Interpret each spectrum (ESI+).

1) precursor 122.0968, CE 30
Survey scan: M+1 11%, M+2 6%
ions = [(79.054, 0.013, "C6H7+ (C2H5N lost)"), (81.070, 0.008, "C6H9+ (C2H3N lost)"), (107.073, 0.006, "C7H9N+•"), (122.097, 1.000, "precursor")]
Annotation?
The ion is C8H12N+. (p = 1.00). RT 5.9 min.

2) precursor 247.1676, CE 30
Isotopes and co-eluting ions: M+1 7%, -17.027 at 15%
ions = [(124.087, 1.000, "C6H10N3+"), (148.087, 0.033), (206.140, 0.030), (247.168, 0.048, "precursor")]
Annotation?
The ion is C12H19N6+. (p = 1.00). RT 6.0 min.

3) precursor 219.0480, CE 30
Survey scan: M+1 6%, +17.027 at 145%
ions = [(52.047, 0.015), (53.039, 0.201, "C4H5+"), (77.039, 0.030), (95.049, 0.656, "C6H7O+"), (105.045, 0.229), (141.001, 0.921, "C6H5O2S+ (C6H6 lost)"), (180.010, 0.018), (219.048, 1.000, "precursor")]
Identity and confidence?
Likely formula C12H10O2S ([M+H]+, ion C12H11O2S+). Class: Benzene and substituted derivatives. (p = 1.00). RT 5.9 min.
Possible structures for C12H10O2S [M+H]+ (probability): Diphenylsulfone, O=S(=O)(c1ccccc1)c1ccccc1, p=0.45; something else, p=0.55

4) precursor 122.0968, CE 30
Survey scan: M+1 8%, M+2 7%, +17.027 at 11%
ions = [(79.054, 0.013, "C6H7+ (C2H5N lost)"), (81.070, 0.008, "C6H9+ (C2H3N lost)"), (107.073, 0.008, "C7H9N+•"), (122.097, 1.000, "precursor")]
Which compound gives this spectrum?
The ion is C8H12N+. (p = 1.00). RT 6.0 min.

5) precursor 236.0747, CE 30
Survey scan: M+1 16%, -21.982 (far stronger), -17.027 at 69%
ions = [(70.056, 0.051), (95.050, 0.062, "C6H7O+"), (141.001, 0.241, "C6H5O2S+ (C6H9N lost)"), (146.029, 0.058), (197.835, 0.143), (219.048, 1.000, "C12H11O2S+ (NH3 lost)")]
What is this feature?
Diphenylsulfone, O=S(=O)(c1ccccc1)c1ccccc1; C12H10O2S, [M+NH4]+. No standard was run. Class: Benzene and substituted derivatives. (p = 0.94). RT 5.9 min.
Possible structures for C12H10O2S [M+NH4]+ (probability): Diphenylsulfone, O=S(=O)(c1ccccc1)c1ccccc1, p=0.94; something else, p=0.06

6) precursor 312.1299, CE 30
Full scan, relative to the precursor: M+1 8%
ions = [(57.034, 0.048, "C3H5O+"), (69.034, 0.206, "C4H5O+"), (73.029, 0.120, "C3H5O2+"), (81.034, 0.045, "C5H5O+"), (85.029, 0.031), (86.901, 0.019), (97.029, 0.214, "C5H5O2+"), (99.044, 1.000, "C5H7O2+"), (115.039, 0.158, "C5H7O3+"), (117.055, 0.609, "C5H9O3+"), (133.050, 0.214, "C5H9O4+"), (145.050, 0.023), (150.077, 0.047, "C5H12NO4+"), (163.061, 0.131, "C6H11O5+"), (180.089, 0.317), (197.205, 0.122), (241.072, 0.045, "C11H13O6+ (H9NO3 lost)"), (304.187, 0.031)]
Best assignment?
Likely formula C11H18O9 ([M+NH4]+, ion C11H22NO9+). Class: Organooxygen compounds. (p = 0.95). RT 5.8 min.

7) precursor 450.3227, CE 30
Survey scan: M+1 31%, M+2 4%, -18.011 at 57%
ions = [(72.995, 0.032), (76.040, 0.152, "C2H6NO2+"), (135.117, 0.043), (147.118, 0.058), (158.082, 0.066, "C7H12NO3+"), (159.116, 0.034), (161.133, 0.041, "C12H17+"), (188.868, 0.032), (201.142, 0.031), (201.165, 0.051, "C15H21+"), (201.762, 0.041), (215.179, 0.047), (321.258, 0.159, "C24H33+"), (339.270, 0.257, "C24H35O+"), (414.301, 1.000, "C26H40NO3+ (2 H2O lost)")]
What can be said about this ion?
[M+H]+ of Glycoursodeoxycholic acid (C26H43NO5); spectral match. CC(CCC(=O)NCC(=O)O)C1CCC2C3C(O)CC4CC(O)CCC4(C)C3CCC12C The isomer glycodeoxycholic acid (CC(CCC(=O)NCC(=O)O)C1CCC2C3CCC4CC(O)CCC4(C)C3CC(O)C12C) fits about as well. Class: Lipids and lipid-like molecules > Steroids and steroid derivatives. RT 6.0 min.

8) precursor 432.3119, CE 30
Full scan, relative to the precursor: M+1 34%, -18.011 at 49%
ions = [(76.040, 0.170, "C2H6NO2+"), (107.086, 0.049, "C8H11+"), (119.086, 0.090, "C9H11+"), (121.101, 0.041, "C9H13+"), (135.118, 0.038, "C10H15+"), (147.117, 0.054, "C11H15+"), (149.133, 0.055, "C11H17+"), (158.081, 0.130, "C7H12NO3+"), (161.133, 0.083, "C12H17+"), (175.148, 0.108, "C13H19+"), (177.128, 0.044, "C12H17O+"), (189.165, 0.080, "C14H21+"), (201.165, 0.078, "C15H21+"), (215.180, 0.111, "C16H23+"), (321.259, 0.229, "C24H33+"), (339.269, 0.305, "C24H35O+ (C2H7NO3 lost)"), (414.301, 1.000, "C26H40NO3+ (H2O lost)"), (432.308, 0.033, "precursor")]
What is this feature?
C26H43NO5, seen as [M+H-H2O]+. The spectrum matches Glycoursodeoxycholic acid, CC(CCC(=O)NCC(=O)O)C1CCC2C3C(O)CC4CC(O)CCC4(C)C3CCC12C (MSI level 2). (Lipids and lipid-like molecules > Steroids and steroid derivatives). RT 5.9 min.

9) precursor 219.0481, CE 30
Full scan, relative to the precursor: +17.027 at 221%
ions = [(53.039, 0.216, "C4H5+"), (66.909, 0.016), (69.906, 0.015), (77.039, 0.034), (88.038, 0.016), (89.060, 0.026), (95.049, 0.680, "C6H7O+"), (105.045, 0.188), (141.001, 1.000, "C6H5O2S+ (C6H6 lost)"), (199.777, 0.024), (209.115, 0.019), (219.048, 0.904, "precursor")]
Identity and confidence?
Likely formula C12H10O2S ([M+H]+, ion C12H11O2S+). Class: Benzene and substituted derivatives. (p = 1.00). RT 6.0 min.
Possible structures for C12H10O2S [M+H]+ (probability): Diphenylsulfone, O=S(=O)(c1ccccc1)c1ccccc1, p=0.45; something else, p=0.55

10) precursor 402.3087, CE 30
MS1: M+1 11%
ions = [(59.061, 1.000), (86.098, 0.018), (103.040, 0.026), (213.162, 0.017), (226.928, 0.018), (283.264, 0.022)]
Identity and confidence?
No confident match or formula. RT 6.0 min.

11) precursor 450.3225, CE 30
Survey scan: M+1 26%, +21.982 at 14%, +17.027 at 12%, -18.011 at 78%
ions = [(76.039, 0.224, "C2H6NO2+"), (93.070, 0.031), (95.086, 0.038), (99.889, 0.032), (147.117, 0.034), (158.081, 0.043, "C7H12NO3+"), (195.214, 0.038), (201.165, 0.063), (211.149, 0.055), (215.180, 0.073, "C16H23+"), (229.160, 0.034), (229.196, 0.036), (238.143, 0.034), (304.196, 0.069), (321.257, 0.167), (339.269, 0.256, "C24H35O+"), (414.302, 1.000, "C26H40NO3+ (2 H2O lost)"), (432.309, 0.046)]
What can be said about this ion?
[M+H]+ of C26H43NO5. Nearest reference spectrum Glycoursodeoxycholic acid, CC(CCC(=O)NCC(=O)O)C1CCC2C3C(O)CC4CC(O)CCC4(C)C3CCC12C; the fit is partial, so an isomer is as likely. The isomer glycodeoxycholic acid (CC(CCC(=O)NCC(=O)O)C1CCC2C3CCC4CC(O)CCC4(C)C3CC(O)C12C) fits about as well. Class: Lipids and lipid-like molecules / Steroids and steroid derivatives. RT 5.9 min.

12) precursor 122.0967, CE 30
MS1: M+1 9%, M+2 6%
ions = [(79.054, 0.015, "C6H7+ (C2H5N lost)"), (81.070, 0.007, "C6H9+ (C2H3N lost)"), (107.073, 0.006, "C7H9N+•"), (122.097, 1.000, "precursor")]
Which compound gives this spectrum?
The ion is C8H12N+. (p = 1.00). RT 5.9 min.

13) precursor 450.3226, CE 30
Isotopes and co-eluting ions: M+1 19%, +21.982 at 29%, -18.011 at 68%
ions = [(76.040, 0.187, "C2H6NO2+"), (150.092, 0.061, "C9H12NO+"), (158.082, 0.050, "C7H12NO3+"), (165.055, 0.081, "C9H9O3+"), (175.149, 0.044, "C13H19+"), (183.065, 0.041, "C9H11O4+"), (193.050, 0.042, "C10H9O4+"), (201.165, 0.060, "C15H21+"), (215.180, 0.091, "C16H23+"), (225.077, 0.059), (253.073, 0.197), (271.081, 0.479), (304.186, 0.041), (321.257, 0.078), (339.270, 0.207, "C24H35O+"), (349.214, 0.044), (414.245, 0.067), (414.302, 1.000, "C26H40NO3+ (2 H2O lost)")]
Best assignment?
[M+H]+ of C26H43NO5: glycodeoxycholic acid, CC(CCC(=O)NCC(=O)O)C1CCC2C3CCC4CC(O)CCC4(C)C3CC(O)C12C, or an isomer much like it. Class: Steroids and steroid derivatives. (p = 0.93). RT 6.1 min.
Possible structures for C26H43NO5 [M+H]+ (probability): glycodeoxycholic acid, CC(CCC(=O)NCC(=O)O)C1CCC2C3CCC4CC(O)CCC4(C)C3CC(O)C12C, p=0.38; Glycoursodeoxycholic acid, CC(CCC(=O)NCC(=O)O)C1CCC2C3C(O)CC4CC(O)CCC4(C)C3CCC12C, p=0.04; something else, p=0.58

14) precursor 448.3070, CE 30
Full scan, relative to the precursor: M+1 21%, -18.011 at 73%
ions = [(76.040, 0.943, "C2H6NO2+"), (147.118, 0.148, "C11H15+"), (158.082, 0.151, "C7H12NO3+"), (159.117, 0.277, "C12H15+"), (161.133, 0.263, "C12H17+"), (173.133, 0.100, "C13H17+"), (185.133, 0.113, "C14H17+"), (199.149, 0.149, "C15H19+"), (209.133, 0.093, "C16H17+"), (213.164, 0.118, "C16H21+"), (223.148, 0.083, "C17H19+"), (309.260, 0.140), (319.243, 0.395, "C24H31+"), (337.254, 0.845, "C24H33O+"), (355.264, 0.415, "C24H35O2+ (C2H7NO3 lost)"), (412.285, 0.594, "C26H38NO3+ (2 H2O lost)"), (430.297, 1.000, "C26H40NO4+ (H2O lost)"), (448.306, 0.110, "precursor")]
Identity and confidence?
[M+H-H2O]+ of C26H43NO6: glycocholic acid, CC(CCC(=O)NCC(=O)O)C1CCC2C3C(O)CC4CC(O)CCC4(C)C3CC(O)C12C, or an isomer much like it. Class: Steroids and steroid derivatives. (p = 0.91). RT 6.0 min.
Possible structures for C26H43NO6 [M+H-H2O]+ (probability): glycocholic acid, CC(CCC(=O)NCC(=O)O)C1CCC2C3C(O)CC4CC(O)CCC4(C)C3CC(O)C12C, p=0.49; CC(CCC(=O)NCC(=O)O)C1CCC2C3(O)CCC4CC(O)CCC4(C)C3CC(O)C12C, p=0.05; something else, p=0.46

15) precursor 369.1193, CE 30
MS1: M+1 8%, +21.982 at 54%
ions = [(117.034, 0.013), (143.043, 0.010), (145.029, 0.244, "C9H5O2+"), (177.055, 1.000, "C10H9O3+"), (196.783, 0.054), (304.177, 0.012), (320.299, 0.010)]
What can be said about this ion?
Formula only (level 4): C17H20O9, [M+H]+. RT 6.0 min.

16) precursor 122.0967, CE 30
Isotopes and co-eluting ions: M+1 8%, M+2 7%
ions = [(79.054, 0.013, "C6H7+ (C2H5N lost)"), (81.070, 0.007, "C6H9+ (C2H3N lost)"), (107.073, 0.006, "C7H9N+•"), (122.097, 1.000, "precursor")]
What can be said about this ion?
The ion is C8H12N+. (p = 1.00). RT 6.0 min.

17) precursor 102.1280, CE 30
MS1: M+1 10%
ions = [(58.066, 0.032, "C3H8N+ (C3H8 lost)"), (60.081, 0.448, "C3H10N+ (C3H6 lost)"), (74.096, 0.094, "C4H12N+ (C2H4 lost)"), (102.128, 1.000, "precursor")]
Identity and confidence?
The ion is C6H16N+. Class: Organonitrogen compounds. (p = 1.00). RT 5.8 min.

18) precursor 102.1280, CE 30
ions = [(58.066, 0.034, "C3H8N+ (C3H8 lost)"), (60.081, 0.401, "C3H10N+ (C3H6 lost)"), (74.060, 0.027), (74.096, 0.099, "C4H12N+ (C2H4 lost)"), (102.128, 1.000, "precursor")]
What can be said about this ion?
The ion is C6H16N+. Class: Organonitrogen compounds. (p = 1.00). RT 6.0 min.

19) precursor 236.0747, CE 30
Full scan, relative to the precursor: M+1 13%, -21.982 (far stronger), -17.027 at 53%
ions = [(57.895, 0.071), (141.001, 0.129, "C6H5O2S+ (C6H9N lost)"), (157.083, 0.054), (197.820, 0.248), (219.048, 1.000, "C12H11O2S+ (NH3 lost)"), (234.256, 0.055)]
What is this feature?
The ion is C12H14NO2S+. (p = 0.90). RT 6.0 min.

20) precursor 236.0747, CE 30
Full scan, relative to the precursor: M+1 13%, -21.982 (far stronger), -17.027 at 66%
ions = [(95.049, 0.054, "C6H7O+"), (141.001, 0.226, "C6H5O2S+ (C6H9N lost)"), (197.830, 0.271), (219.048, 1.000, "C12H11O2S+ (NH3 lost)")]
What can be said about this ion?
Diphenylsulfone, O=S(=O)(c1ccccc1)c1ccccc1; C12H10O2S, [M+NH4]+. No standard was run. Class: Benzene and substituted derivatives. (p = 0.94). RT 5.9 min.
Possible structures for C12H10O2S [M+NH4]+ (probability): Diphenylsulfone, O=S(=O)(c1ccccc1)c1ccccc1, p=0.94; something else, p=0.06

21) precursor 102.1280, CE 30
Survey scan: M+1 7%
ions = [(58.066, 0.031, "C3H8N+ (C3H8 lost)"), (60.081, 0.413, "C3H10N+ (C3H6 lost)"), (74.060, 0.023), (74.097, 0.110, "C4H12N+ (C2H4 lost)"), (102.128, 1.000, "precursor")]
Annotation?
The ion is C6H16N+. Class: Organonitrogen compounds. (p = 1.00). RT 5.9 min.

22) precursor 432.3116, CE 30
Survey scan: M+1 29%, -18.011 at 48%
ions = [(76.039, 0.195, "C2H6NO2+"), (81.070, 0.034, "C6H9+"), (95.086, 0.034, "C7H11+"), (119.085, 0.080, "C9H11+"), (121.101, 0.038, "C9H13+"), (135.117, 0.064, "C10H15+"), (147.117, 0.072, "C11H15+"), (149.133, 0.041, "C11H17+"), (158.081, 0.120, "C7H12NO3+"), (161.133, 0.092, "C12H17+"), (175.148, 0.037, "C13H19+"), (177.127, 0.033, "C12H17O+"), (201.164, 0.105, "C15H21+"), (215.180, 0.090, "C16H23+"), (321.257, 0.188), (339.269, 0.278, "C24H35O+ (C2H7NO3 lost)"), (414.301, 1.000, "C26H40NO3+ (H2O lost)"), (432.306, 0.033)]
Which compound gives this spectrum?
[M+H-H2O]+ of Glycoursodeoxycholic acid (C26H43NO5); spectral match. CC(CCC(=O)NCC(=O)O)C1CCC2C3C(O)CC4CC(O)CCC4(C)C3CCC12C A positional isomer or stereoisomer could give the same spectrum. Class: Lipids and lipid-like molecules / Steroids and steroid derivatives. RT 5.8 min.

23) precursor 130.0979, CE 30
ions = [(59.003, 0.027), (60.056, 0.062), (70.065, 1.000, "C4H8N+ (CH4N2O lost)"), (71.049, 0.265, "C4H7O+ (CH5N3 lost)"), (112.087, 0.177, "C5H10N3+ (H2O lost)"), (130.098, 0.259, "precursor")]
Best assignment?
Likely formula C5H11N3O ([M+H]+, ion C5H12N3O+). (p = 0.88). RT 5.8 min.
Possible structures for C5H11N3O [M+H]+ (probability): 4-guanidinobutanal, N=C(N)NCCCC=O, p=0.24; 2-hydroxypyrrolidine-1-carboximidamide, N=C(N)N1CCCC1O, p=0.15; something else, p=0.61

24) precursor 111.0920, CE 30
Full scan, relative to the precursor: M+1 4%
ions = [(70.065, 0.211, "C4H8N+ (C2H3N lost)"), (83.060, 0.016, "C4H7N2+ (C2H4 lost)"), (98.871, 0.011), (111.092, 1.000, "precursor")]
Which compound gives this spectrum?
The ion is C6H11N2+. (p = 0.99). RT 6.0 min.

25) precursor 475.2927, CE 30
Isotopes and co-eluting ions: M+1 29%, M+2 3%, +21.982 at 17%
ions = [(70.065, 0.503, "C4H8N+"), (72.081, 0.091, "C4H10N+"), (120.081, 0.154, "C8H10N+"), (183.150, 0.017), (219.150, 0.090, "C13H19N2O+"), (229.155, 1.000, "C11H21N2O3+"), (247.146, 0.035), (376.224, 0.021)]
What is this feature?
The ion is C25H39N4O5+. Class: Polypeptides. (p = 1.00). RT 5.9 min.

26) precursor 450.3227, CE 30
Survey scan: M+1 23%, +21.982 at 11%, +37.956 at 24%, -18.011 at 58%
ions = [(59.061, 0.043), (76.040, 0.129, "C2H6NO2+"), (95.086, 0.042), (135.117, 0.045), (149.133, 0.042, "C11H17+"), (158.081, 0.044, "C7H12NO3+"), (161.133, 0.042, "C12H17+"), (175.149, 0.044, "C13H19+"), (201.164, 0.042, "C15H21+"), (203.144, 0.031), (211.149, 0.033), (215.180, 0.046, "C16H23+"), (243.177, 0.028), (321.261, 0.173), (331.842, 0.028), (339.269, 0.244, "C24H35O+"), (414.302, 1.000, "C26H40NO3+ (2 H2O lost)"), (432.311, 0.030, "C26H42NO4+ (H2O lost)")]
Annotation?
C26H43NO5, seen as [M+H]+. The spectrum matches Glycoursodeoxycholic acid, CC(CCC(=O)NCC(=O)O)C1CCC2C3C(O)CC4CC(O)CCC4(C)C3CCC12C (MSI level 2). The isomer glycodeoxycholic acid (CC(CCC(=O)NCC(=O)O)C1CCC2C3CCC4CC(O)CCC4(C)C3CC(O)C12C) fits about as well. Belongs to Lipids and lipid-like molecules / Steroids and steroid derivatives. RT 5.9 min.

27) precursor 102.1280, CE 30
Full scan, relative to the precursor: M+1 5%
ions = [(58.066, 0.031, "C3H8N+ (C3H8 lost)"), (60.081, 0.470, "C3H10N+ (C3H6 lost)"), (74.097, 0.105, "C4H12N+ (C2H4 lost)"), (83.939, 0.013), (102.128, 1.000, "precursor")]
Annotation?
The ion is C6H16N+. Class: Organonitrogen compounds. (p = 1.00). RT 5.9 min.

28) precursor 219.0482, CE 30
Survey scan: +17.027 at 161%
ions = [(51.903, 0.017), (53.039, 0.219, "C4H5+"), (72.081, 0.109), (77.039, 0.037), (78.016, 0.016), (89.060, 0.018), (95.049, 0.732, "C6H7O+"), (105.045, 0.252), (115.958, 0.015), (141.001, 0.968, "C6H5O2S+ (C6H6 lost)"), (197.776, 0.024), (219.048, 1.000, "precursor")]
Which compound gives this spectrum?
Likely formula C12H10O2S ([M+H]+, ion C12H11O2S+). Class: Benzene and substituted derivatives. (p = 1.00). RT 5.9 min.
Possible structures for C12H10O2S [M+H]+ (probability): Diphenylsulfone, O=S(=O)(c1ccccc1)c1ccccc1, p=0.45; something else, p=0.55

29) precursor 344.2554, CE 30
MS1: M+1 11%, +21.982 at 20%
ions = [(59.061, 0.011), (69.070, 0.010), (72.081, 0.270, "C4H10N+"), (86.097, 1.000, "C5H12N+"), (132.103, 0.013), (163.039, 0.090, "C9H7O3+"), (185.165, 0.515, "C10H21N2O+"), (199.181, 0.277, "C11H23N2O+"), (204.256, 0.014), (213.161, 0.274, "C11H21N2O2+"), (227.176, 0.155, "C12H23N2O2+"), (231.171, 0.087, "C11H23N2O3+"), (277.947, 0.011)]
What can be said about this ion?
The ion is C17H34N3O4+. Class: Polypeptides. (p = 1.00). RT 6.0 min.

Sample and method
Sample origin: Homo sapiens
MS platform: Thermo Q Exactive Plus Orbitrap
Sample metadata: time: time point 9; material: jejunum lumen supernatant; method: HILIC, positive mode; factor: Time point 9
Project: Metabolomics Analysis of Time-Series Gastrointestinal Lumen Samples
